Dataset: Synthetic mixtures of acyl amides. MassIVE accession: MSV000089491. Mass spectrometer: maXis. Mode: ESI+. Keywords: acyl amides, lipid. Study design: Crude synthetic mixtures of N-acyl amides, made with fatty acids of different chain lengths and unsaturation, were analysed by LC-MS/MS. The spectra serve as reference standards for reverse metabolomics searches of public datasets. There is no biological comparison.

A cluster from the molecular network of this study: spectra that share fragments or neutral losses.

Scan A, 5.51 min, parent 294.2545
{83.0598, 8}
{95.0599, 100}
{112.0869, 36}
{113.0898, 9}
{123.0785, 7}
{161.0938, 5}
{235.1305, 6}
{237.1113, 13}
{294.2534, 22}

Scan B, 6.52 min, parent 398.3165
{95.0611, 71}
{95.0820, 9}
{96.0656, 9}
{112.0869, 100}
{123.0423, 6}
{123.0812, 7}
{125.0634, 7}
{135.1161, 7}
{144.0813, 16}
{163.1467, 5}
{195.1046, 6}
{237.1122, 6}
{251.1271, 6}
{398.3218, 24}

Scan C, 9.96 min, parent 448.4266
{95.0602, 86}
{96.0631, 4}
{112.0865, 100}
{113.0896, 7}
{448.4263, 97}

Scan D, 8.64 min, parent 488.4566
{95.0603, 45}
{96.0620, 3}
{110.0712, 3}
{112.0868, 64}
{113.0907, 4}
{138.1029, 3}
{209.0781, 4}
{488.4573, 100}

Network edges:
C to D: +40.0300, +C3H4
A to C: +154.1721, +C11H22
B to C: +50.1100, +C3H14

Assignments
C: histamine-C23:0, C28H53N3O, [M+H]+, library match (level 2). SMILES n1cc[nH]c1CCNC(=O)CCCCCCCCCCCCCCCCCCCCCC The spectrum does not place double bonds or branches.
D: Ion formula C31H58N3O+; adduct and structure open. Class: Fatty Acyls. Estimated probability 0.95.
A: Ion C17H32N3O+, likely [M+H]+ of C17H31N3O; structure open. Class: Fatty Acyls.
B: Ion C25H40N3O+, likely [M+H]+ of C25H39N3O; structure open. Class: Fatty Acyls.
